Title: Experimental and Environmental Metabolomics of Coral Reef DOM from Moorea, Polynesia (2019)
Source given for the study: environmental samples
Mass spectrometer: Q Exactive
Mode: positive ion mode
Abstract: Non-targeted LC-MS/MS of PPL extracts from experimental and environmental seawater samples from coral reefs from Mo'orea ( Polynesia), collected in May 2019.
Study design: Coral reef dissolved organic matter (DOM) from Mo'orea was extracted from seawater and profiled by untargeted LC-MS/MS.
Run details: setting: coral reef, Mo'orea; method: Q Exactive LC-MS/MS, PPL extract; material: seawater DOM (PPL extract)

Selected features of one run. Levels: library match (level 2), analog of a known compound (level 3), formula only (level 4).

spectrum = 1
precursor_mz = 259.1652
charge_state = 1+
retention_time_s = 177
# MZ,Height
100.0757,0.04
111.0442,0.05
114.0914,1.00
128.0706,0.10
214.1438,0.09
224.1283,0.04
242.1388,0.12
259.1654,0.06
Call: Ion C12H23N2O4+, likely [M+H]+ of C12H22N2O4; structure open. Likely class: Fatty Acyls. Estimated probability 0.98.
Fragment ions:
- 100.0757: C5H10NO+
- 111.0442: C6H7O2+
- 114.0914: C6H12NO+
- 214.1438: C11H20NO3+ loss of CH3NO
- 224.1283: C12H18NO3+ loss of H2O + NH3
- 242.1388: C12H20NO4+ loss of NH3
- 259.1654: C12H23N2O4+ (precursor)
Chance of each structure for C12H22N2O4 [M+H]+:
- NC(=O)CCCCC(=O)NCCCCCC(=O)O (in silico) (11%)
- other (89%)

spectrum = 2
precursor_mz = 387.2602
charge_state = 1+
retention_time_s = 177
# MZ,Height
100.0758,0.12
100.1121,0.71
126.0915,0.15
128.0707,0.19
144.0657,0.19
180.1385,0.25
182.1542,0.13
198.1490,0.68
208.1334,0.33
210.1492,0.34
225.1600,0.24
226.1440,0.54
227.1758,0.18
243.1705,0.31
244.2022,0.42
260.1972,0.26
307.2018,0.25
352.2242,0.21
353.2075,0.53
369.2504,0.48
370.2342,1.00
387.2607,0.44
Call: Ion C18H35N4O5+, likely [M+H]+ of C18H34N4O5; structure open. Estimated probability 0.88.
Fragment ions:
- 100.0758: C5H10NO+
- 100.1121: C6H14N+
- 126.0915: C7H12NO+
- 144.0657: C6H10NO3+
- 180.1385: C11H18NO+
- 182.1542: C11H20NO+
- 198.1490: C11H20NO2+
- 208.1334: C12H18NO2+
- 210.1492: C12H20NO2+
- 225.1600: C12H21N2O2+
- 226.1440: C12H20NO3+
- 227.1758: C12H23N2O2+
- 243.1705: C12H23N2O3+
- 244.2022: C12H26N3O2+
- 260.1972: C12H26N3O3+
- 307.2018: C17H27N2O3+ loss of CH8N2O2
- 352.2242: C18H30N3O4+ loss of H2O + NH3
- 369.2504: C18H33N4O4+ loss of H2O
- 370.2342: C18H32N3O5+ loss of NH3
- 387.2607: C18H35N4O5+ (precursor)

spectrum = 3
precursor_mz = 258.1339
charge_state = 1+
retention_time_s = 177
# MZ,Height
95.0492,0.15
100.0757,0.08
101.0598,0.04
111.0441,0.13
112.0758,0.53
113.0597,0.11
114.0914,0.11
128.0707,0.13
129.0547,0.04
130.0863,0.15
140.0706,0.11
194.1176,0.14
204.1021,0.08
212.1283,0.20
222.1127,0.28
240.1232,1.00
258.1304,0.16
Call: The ion is C12H20NO5+. Estimated probability 1.00.
Fragment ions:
- 95.0492: C6H7O+
- 100.0757: C5H10NO+
- 101.0598: C5H9O2+
- 111.0441: C6H7O2+
- 112.0758: C6H10NO+
- 113.0597: C6H9O2+
- 114.0914: C6H12NO+
- 129.0547: C6H9O3+
- 130.0863: C6H12NO2+
- 140.0706: C7H10NO2+
- 194.1176: C11H16NO2+ loss of CH2O2 + H2O
- 204.1021: C12H14NO2+ loss of 3 H2O
- 212.1283: C11H18NO3+ loss of CH2O2
- 222.1127: C12H16NO3+ loss of 2 H2O
- 240.1232: C12H18NO4+ loss of H2O

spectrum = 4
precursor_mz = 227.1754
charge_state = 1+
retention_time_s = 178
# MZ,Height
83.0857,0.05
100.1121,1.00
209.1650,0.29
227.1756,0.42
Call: The ion is C12H23N2O2+. Estimated probability 1.00.
Fragment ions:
- 83.0857: C6H11+
- 100.1121: C6H14N+
- 209.1650: C12H21N2O+ loss of H2O
- 227.1756: C12H23N2O2+ (precursor)

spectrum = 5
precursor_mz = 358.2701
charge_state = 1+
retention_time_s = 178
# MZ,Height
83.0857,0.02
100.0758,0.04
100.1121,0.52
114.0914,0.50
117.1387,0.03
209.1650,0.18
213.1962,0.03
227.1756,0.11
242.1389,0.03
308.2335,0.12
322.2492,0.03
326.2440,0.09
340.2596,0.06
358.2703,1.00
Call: Ion C18H36N3O4+, likely [M+H]+ of C18H35N3O4; structure open. Likely class: Fatty Acyls. Estimated probability 0.96.
Fragment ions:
- 83.0857: C6H11+
- 100.0758: C5H10NO+
- 100.1121: C6H14N+
- 114.0914: C6H12NO+
- 117.1387: C6H17N2+
- 209.1650: C12H21N2O+
- 213.1962: C12H25N2O+
- 227.1756: C12H23N2O2+
- 242.1389: C12H20NO4+
- 308.2335: C17H30N3O2+ loss of CH6O2
- 322.2492: C18H32N3O2+ loss of 2 H2O
- 326.2440: C17H32N3O3+ loss of CH4O
- 340.2596: C18H34N3O3+ loss of H2O
- 358.2703: C18H36N3O4+ (precursor)
Chance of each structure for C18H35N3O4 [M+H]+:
- 6-[6-(6-aminohexanoylamino)hexanoylamino]hexanoic acid, NCCCCCC(=O)NCCCCCC(=O)NCCCCCC(=O)O (6%)
- NCCCCCCNC(=O)CCCCC(=O)NCCCCCC(=O)O (in silico) (5%)
- other (89%)

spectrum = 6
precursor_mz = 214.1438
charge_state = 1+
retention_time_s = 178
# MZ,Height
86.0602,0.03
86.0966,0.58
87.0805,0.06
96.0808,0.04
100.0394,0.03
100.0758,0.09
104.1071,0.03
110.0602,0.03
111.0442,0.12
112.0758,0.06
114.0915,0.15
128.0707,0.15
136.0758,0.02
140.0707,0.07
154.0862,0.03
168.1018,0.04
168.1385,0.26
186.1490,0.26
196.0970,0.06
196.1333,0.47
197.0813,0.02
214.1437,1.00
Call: The ion is C11H20NO3+. Estimated probability 1.00.
Fragment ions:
- 86.0602: C4H8NO+
- 86.0966: C5H12N+
- 87.0805: C5H11O+
- 96.0808: C6H10N+
- 100.0394: C4H6NO2+
- 100.0758: C5H10NO+
- 104.1071: C5H14NO+
- 110.0602: C6H8NO+
- 111.0442: C6H7O2+
- 112.0758: C6H10NO+
- 114.0915: C6H12NO+
- 136.0758: C8H10NO+ loss of C3H10O2
- 140.0707: C7H10NO2+ loss of C4H10O
- 154.0862: C8H12NO2+ loss of C3H8O
- 168.1018: C9H14NO2+ loss of C2H6O
- 168.1385: C10H18NO+ loss of CH2O2
- 186.1490: C10H20NO2+ loss of CO
- 196.1333: C11H18NO2+ loss of H2O
- 214.1437: C11H20NO3+ (precursor)

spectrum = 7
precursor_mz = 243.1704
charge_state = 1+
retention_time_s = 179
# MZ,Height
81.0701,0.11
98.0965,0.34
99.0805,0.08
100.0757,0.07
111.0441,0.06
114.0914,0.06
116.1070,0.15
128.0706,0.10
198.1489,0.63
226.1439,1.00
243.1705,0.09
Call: The ion is C12H23N2O3+. Estimated probability 1.00.
Fragment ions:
- 81.0701: C6H9+
- 98.0965: C6H12N+
- 99.0805: C6H11O+
- 100.0757: C5H10NO+
- 111.0441: C6H7O2+
- 114.0914: C6H12NO+
- 116.1070: C6H14NO+
- 198.1489: C11H20NO2+ loss of CH3NO
- 226.1439: C12H20NO3+ loss of NH3
- 243.1705: C12H23N2O3+ (precursor)

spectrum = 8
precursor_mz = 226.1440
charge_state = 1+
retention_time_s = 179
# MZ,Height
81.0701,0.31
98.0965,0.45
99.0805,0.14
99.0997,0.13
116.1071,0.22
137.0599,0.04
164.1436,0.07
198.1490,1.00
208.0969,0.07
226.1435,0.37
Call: The ion is C12H20NO3+. Estimated probability 1.00.
Fragment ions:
- 81.0701: C6H9+
- 98.0965: C6H12N+
- 99.0805: C6H11O+
- 116.1071: C6H14NO+
- 137.0599: C8H9O2+ loss of C4H11NO
- 164.1436: C11H18N+ loss of CH2O3
- 198.1490: C11H20NO2+ loss of CO
- 226.1435: C12H20NO3+ (precursor)

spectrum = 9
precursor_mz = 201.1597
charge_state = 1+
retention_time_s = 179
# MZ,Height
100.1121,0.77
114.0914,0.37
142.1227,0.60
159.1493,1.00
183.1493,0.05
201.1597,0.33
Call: Neutral formula C10H20N2O2 ([M+H]+); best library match N,n'-diacetyl-1,6-diaminohexane, SMILES CC(=O)NCCCCCCNC(C)=O.
Fragment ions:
- 100.1121: C6H14N+
- 142.1227: C8H16NO+ (*CCCCCCNC(C)=O)
- 159.1493: C8H19N2O+ loss of C2H2O
- 183.1493: C10H19N2O+ loss of H2O
- 201.1597: C10H21N2O2+ (precursor)

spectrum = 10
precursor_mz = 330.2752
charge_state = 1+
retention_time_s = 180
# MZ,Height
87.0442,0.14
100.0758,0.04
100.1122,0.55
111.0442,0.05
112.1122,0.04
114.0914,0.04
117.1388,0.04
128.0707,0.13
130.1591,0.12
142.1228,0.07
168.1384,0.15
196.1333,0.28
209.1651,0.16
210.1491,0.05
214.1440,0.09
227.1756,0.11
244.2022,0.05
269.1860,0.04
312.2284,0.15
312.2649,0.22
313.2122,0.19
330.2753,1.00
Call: Ion C17H36N3O3+, likely [M+H]+ of C17H35N3O3; structure open. Estimated probability 0.82.
Fragment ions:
- 87.0442: C4H7O2+
- 100.0758: C5H10NO+
- 100.1122: C6H14N+
- 111.0442: C6H7O2+
- 112.1122: C7H14N+
- 114.0914: C6H12NO+
- 117.1388: C6H17N2+
- 130.1591: C8H20N+
- 142.1228: C8H16NO+
- 168.1384: C10H18NO+
- 214.1440: C11H20NO3+
- 227.1756: C12H23N2O2+
- 244.2022: C12H26N3O2+ loss of C5H10O
- 312.2649: C17H34N3O2+ loss of H2O
- 330.2753: C17H36N3O3+ (precursor)

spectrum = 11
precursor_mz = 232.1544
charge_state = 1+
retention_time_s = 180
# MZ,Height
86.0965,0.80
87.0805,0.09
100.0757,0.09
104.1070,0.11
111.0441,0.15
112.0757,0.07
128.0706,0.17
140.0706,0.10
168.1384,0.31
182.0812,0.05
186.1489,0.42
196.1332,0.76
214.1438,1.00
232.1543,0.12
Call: The ion is C11H22NO4+. Estimated probability 1.00.
Fragment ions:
- 86.0965: C5H12N+
- 87.0805: C5H11O+
- 100.0757: C5H10NO+
- 104.1070: C5H14NO+
- 111.0441: C6H7O2+
- 112.0757: C6H10NO+
- 168.1384: C10H18NO+ loss of CH2O2 + H2O
- 186.1489: C10H20NO2+ loss of CH2O2
- 196.1332: C11H18NO2+ loss of 2 H2O
- 214.1438: C11H20NO3+ loss of H2O
- 232.1543: C11H22NO4+ (precursor)

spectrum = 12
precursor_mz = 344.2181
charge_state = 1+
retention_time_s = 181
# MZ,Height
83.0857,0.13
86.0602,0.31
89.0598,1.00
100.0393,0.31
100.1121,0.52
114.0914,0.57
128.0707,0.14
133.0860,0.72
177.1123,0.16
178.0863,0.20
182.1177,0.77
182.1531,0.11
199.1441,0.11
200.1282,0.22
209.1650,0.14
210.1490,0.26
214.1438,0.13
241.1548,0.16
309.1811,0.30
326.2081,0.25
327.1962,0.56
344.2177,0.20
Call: The ion is C16H30N3O5+. Estimated probability 0.95.
Fragment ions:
- 83.0857: C6H11+
- 86.0602: C4H8NO+
- 89.0598: C4H9O2+
- 100.0393: C4H6NO2+
- 100.1121: C6H14N+
- 114.0914: C6H12NO+
- 133.0860: C6H13O3+
- 177.1123: C8H17O4+
- 178.0863: C10H12NO2+
- 182.1177: C10H16NO2+
- 199.1441: C10H19N2O2+
- 200.1282: C10H18NO3+
- 209.1650: C12H21N2O+
- 210.1490: C12H20NO2+
- 214.1438: C11H20NO3+
- 241.1548: C12H21N2O3+
- 309.1811: C16H25N2O4+ loss of H2O + NH3
- 326.2081: C16H28N3O4+ loss of H2O
- 344.2177: C16H30N3O5+ (precursor)

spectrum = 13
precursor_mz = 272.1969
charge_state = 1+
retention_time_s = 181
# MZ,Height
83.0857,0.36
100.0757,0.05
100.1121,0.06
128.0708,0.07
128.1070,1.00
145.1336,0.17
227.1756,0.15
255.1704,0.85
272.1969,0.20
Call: The ion is C13H26N3O3+. Likely class: Carboxylic acids and derivatives. Estimated probability 0.96.
Fragment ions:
- 83.0857: C6H11+
- 100.0757: C5H10NO+
- 100.1121: C6H14N+
- 128.1070: C7H14NO+
- 145.1336: C7H17N2O+
- 227.1756: C12H23N2O2+ loss of CH3NO
- 255.1704: C13H23N2O3+ loss of NH3
- 272.1969: C13H26N3O3+ (precursor)

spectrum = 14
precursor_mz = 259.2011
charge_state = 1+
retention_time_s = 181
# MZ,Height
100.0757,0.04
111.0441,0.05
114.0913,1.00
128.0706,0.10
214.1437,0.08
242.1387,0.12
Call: Ion C13H27N2O3+, likely [M+H]+ of C13H26N2O3; structure open. Likely class: Fatty Acyls. Estimated probability 0.96.
Fragment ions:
- 100.0757: C5H10NO+
- 111.0441: C6H7O2+
- 114.0913: C6H12NO+
- 214.1437: C11H20NO3+ loss of C2H7N

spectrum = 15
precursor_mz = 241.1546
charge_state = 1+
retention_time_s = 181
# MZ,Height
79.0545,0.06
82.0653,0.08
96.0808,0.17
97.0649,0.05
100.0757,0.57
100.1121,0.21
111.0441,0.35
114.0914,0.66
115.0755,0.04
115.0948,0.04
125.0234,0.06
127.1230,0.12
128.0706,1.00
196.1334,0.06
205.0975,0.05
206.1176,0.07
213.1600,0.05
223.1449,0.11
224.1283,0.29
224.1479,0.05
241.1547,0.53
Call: The ion is C12H21N2O3+. Estimated probability 0.99.
Fragment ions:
- 79.0545: C6H7+
- 82.0653: C5H8N+
- 96.0808: C6H10N+
- 97.0649: C6H9O+
- 100.0757: C5H10NO+
- 100.1121: C6H14N+
- 111.0441: C6H7O2+
- 114.0914: C6H12NO+
- 115.0755: C6H11O2+
- 125.0234: C6H5O3+
- 127.1230: C7H15N2+
- 196.1334: C11H18NO2+ loss of CH3NO
- 206.1176: C12H16NO2+ loss of H2O + NH3
- 213.1600: C11H21N2O2+ loss of CO
- 223.1449: C12H19N2O2+ loss of H2O
- 224.1283: C12H18NO3+ loss of NH3
- 241.1547: C12H21N2O3+ (precursor)

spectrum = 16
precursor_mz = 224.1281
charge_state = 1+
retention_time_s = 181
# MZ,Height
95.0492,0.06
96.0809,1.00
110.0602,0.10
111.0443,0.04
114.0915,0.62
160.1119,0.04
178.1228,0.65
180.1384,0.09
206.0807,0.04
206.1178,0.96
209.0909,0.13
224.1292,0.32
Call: The ion is C12H18NO3+. Estimated probability 1.00.
Fragment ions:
- 95.0492: C6H7O+
- 96.0809: C6H10N+
- 110.0602: C6H8NO+
- 111.0443: C6H7O2+
- 114.0915: C6H12NO+
- 160.1119: C11H14N+ loss of CH2O2 + H2O
- 178.1228: C11H16NO+ loss of CH2O2
- 180.1384: C11H18NO+ loss of CO2
- 206.1178: C12H16NO2+ loss of H2O
- 224.1292: C12H18NO3+ (precursor)

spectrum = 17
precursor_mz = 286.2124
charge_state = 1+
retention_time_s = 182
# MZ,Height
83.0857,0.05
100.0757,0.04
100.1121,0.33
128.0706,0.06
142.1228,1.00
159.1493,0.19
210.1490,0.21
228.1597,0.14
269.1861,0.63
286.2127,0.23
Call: Ion C14H28N3O3+, likely [M+H]+ of C14H27N3O3; structure open. Estimated probability 0.85.
Fragment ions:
- 83.0857: C6H11+
- 100.0757: C5H10NO+
- 100.1121: C6H14N+
- 142.1228: C8H16NO+
- 159.1493: C8H19N2O+
- 210.1490: C12H20NO2+ loss of C2H8N2O
- 228.1597: C12H22NO3+ loss of C2H6N2
- 269.1861: C14H25N2O3+ loss of NH3
- 286.2127: C14H28N3O3+ (precursor)
Chance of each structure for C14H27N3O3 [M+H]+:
- CC(=O)NCCCCCCNC(=O)CCCCC(N)=O (in silico) (19%)
- other (81%)

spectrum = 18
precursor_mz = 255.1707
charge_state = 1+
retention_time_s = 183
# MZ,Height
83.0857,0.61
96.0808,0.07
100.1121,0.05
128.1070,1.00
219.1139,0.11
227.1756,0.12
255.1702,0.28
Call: Best ion formula, uncertain: C13H23N2O3+. May be an in-source fragment. Estimated probability 0.86.
Fragment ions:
- 83.0857: C6H11+
- 96.0808: C6H10N+
- 100.1121: C6H14N+
- 128.1070: C7H14NO+
- 227.1756: C12H23N2O2+ loss of CO
- 255.1702: C13H23N2O3+ (precursor)

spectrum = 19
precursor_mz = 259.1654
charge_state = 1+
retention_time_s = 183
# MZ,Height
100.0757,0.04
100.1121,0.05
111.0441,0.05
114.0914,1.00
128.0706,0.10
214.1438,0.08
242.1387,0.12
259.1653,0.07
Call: The ion is C12H23N2O4+. Likely class: Fatty Acyls. Estimated probability 1.00.
Fragment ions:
- 100.0757: C5H10NO+
- 100.1121: C6H14N+
- 111.0441: C6H7O2+
- 114.0914: C6H12NO+
- 214.1438: C11H20NO3+ loss of CH3NO
- 242.1387: C12H20NO4+ loss of NH3
- 259.1653: C12H23N2O4+ (precursor)

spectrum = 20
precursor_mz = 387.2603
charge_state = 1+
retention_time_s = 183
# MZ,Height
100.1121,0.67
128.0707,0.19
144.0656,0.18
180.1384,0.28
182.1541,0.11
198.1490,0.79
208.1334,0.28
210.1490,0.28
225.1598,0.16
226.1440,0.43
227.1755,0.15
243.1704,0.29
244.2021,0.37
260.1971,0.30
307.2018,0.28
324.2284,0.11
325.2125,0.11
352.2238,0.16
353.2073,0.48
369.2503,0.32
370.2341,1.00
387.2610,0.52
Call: Ion C18H35N4O5+, likely [M+H]+ of C18H34N4O5; structure open. Estimated probability 0.88.
Fragment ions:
- 100.1121: C6H14N+
- 144.0656: C6H10NO3+
- 180.1384: C11H18NO+
- 182.1541: C11H20NO+
- 198.1490: C11H20NO2+
- 208.1334: C12H18NO2+
- 210.1490: C12H20NO2+
- 225.1598: C12H21N2O2+
- 226.1440: C12H20NO3+
- 227.1755: C12H23N2O2+
- 243.1704: C12H23N2O3+
- 244.2021: C12H26N3O2+
- 260.1971: C12H26N3O3+
- 307.2018: C17H27N2O3+ loss of CH8N2O2
- 324.2284: C17H30N3O3+ loss of CH5NO2
- 325.2125: C17H29N2O4+ loss of CH6N2O
- 352.2238: C18H30N3O4+ loss of H2O + NH3
- 369.2503: C18H33N4O4+ loss of H2O
- 370.2341: C18H32N3O5+ loss of NH3
- 387.2610: C18H35N4O5+ (precursor)

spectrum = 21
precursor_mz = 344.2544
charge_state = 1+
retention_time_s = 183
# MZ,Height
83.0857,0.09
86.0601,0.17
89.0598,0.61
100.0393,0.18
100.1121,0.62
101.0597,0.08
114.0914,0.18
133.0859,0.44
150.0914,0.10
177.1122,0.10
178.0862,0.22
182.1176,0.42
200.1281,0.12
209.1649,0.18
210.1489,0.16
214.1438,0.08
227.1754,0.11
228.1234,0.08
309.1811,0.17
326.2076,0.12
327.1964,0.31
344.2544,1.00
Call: Ion C17H34N3O4+, likely [M+H]+ of C17H33N3O4; structure open. Estimated probability 0.87.
Fragment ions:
- 83.0857: C6H11+
- 86.0601: C4H8NO+
- 100.0393: C4H6NO2+
- 100.1121: C6H14N+
- 101.0597: C5H9O2+
- 114.0914: C6H12NO+
- 150.0914: C9H12NO+
- 178.0862: C10H12NO2+
- 182.1176: C10H16NO2+
- 200.1281: C10H18NO3+
- 209.1649: C12H21N2O+
- 210.1489: C12H20NO2+
- 214.1438: C11H20NO3+
- 227.1754: C12H23N2O2+
- 228.1234: C11H18NO4+
- 344.2544: C17H34N3O4+ (precursor)

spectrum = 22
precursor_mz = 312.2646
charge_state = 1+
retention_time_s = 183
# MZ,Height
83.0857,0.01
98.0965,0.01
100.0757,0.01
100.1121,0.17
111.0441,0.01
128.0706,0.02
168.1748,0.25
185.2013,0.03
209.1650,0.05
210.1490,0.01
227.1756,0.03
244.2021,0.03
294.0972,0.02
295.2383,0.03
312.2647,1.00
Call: The ion is C17H34N3O2+. Estimated probability 0.97.
Fragment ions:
- 83.0857: C6H11+
- 98.0965: C6H12N+
- 100.0757: C5H10NO+
- 100.1121: C6H14N+
- 111.0441: C6H7O2+
- 168.1748: C11H22N+
- 185.2013: C11H25N2+
- 209.1650: C12H21N2O+
- 210.1490: C12H20NO2+
- 227.1756: C12H23N2O2+ loss of C5H11N
- 244.2021: C12H26N3O2+ loss of C5H8
- 295.2383: C17H31N2O2+ loss of NH3
- 312.2647: C17H34N3O2+ (precursor)

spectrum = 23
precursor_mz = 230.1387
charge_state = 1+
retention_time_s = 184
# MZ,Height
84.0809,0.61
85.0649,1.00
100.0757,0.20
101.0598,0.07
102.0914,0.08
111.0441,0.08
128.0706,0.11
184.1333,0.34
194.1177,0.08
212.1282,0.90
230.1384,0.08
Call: Ion C11H20NO4+, likely [M+H]+ of C11H19NO4; structure open. Estimated probability 0.87.
Fragment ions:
- 84.0809: C5H10N+
- 85.0649: C5H9O+
- 100.0757: C5H10NO+
- 101.0598: C5H9O2+
- 102.0914: C5H12NO+
- 111.0441: C6H7O2+
- 184.1333: C10H18NO2+ loss of CH2O2
- 194.1177: C11H16NO2+ loss of 2 H2O
- 212.1282: C11H18NO3+ loss of H2O
- 230.1384: C11H20NO4+ (precursor)

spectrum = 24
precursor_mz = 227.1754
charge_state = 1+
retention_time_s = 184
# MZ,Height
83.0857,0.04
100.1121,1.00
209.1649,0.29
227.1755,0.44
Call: The ion is C12H23N2O2+. Estimated probability 1.00.
Fragment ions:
- 83.0857: C6H11+
- 100.1121: C6H14N+
- 209.1649: C12H21N2O+ loss of H2O
- 227.1755: C12H23N2O2+ (precursor)

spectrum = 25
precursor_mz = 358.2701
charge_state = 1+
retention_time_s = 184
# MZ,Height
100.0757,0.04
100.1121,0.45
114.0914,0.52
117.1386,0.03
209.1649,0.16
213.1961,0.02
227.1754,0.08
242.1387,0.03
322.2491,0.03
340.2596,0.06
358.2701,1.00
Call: Ion C18H36N3O4+, likely [M+H]+ of C18H35N3O4; structure open. Likely class: Fatty Acyls. Estimated probability 0.97.
Fragment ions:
- 100.0757: C5H10NO+
- 100.1121: C6H14N+
- 114.0914: C6H12NO+
- 117.1386: C6H17N2+
- 209.1649: C12H21N2O+
- 213.1961: C12H25N2O+
- 227.1754: C12H23N2O2+
- 242.1387: C12H20NO4+
- 322.2491: C18H32N3O2+ loss of 2 H2O
- 340.2596: C18H34N3O3+ loss of H2O
- 358.2701: C18H36N3O4+ (precursor)
Chance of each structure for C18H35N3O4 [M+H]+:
- 6-[6-(6-aminohexanoylamino)hexanoylamino]hexanoic acid, NCCCCCC(=O)NCCCCCC(=O)NCCCCCC(=O)O (6%)
- NCCCCCCNC(=O)CCCCC(=O)NCCCCCC(=O)O (in silico) (5%)
- other (89%)
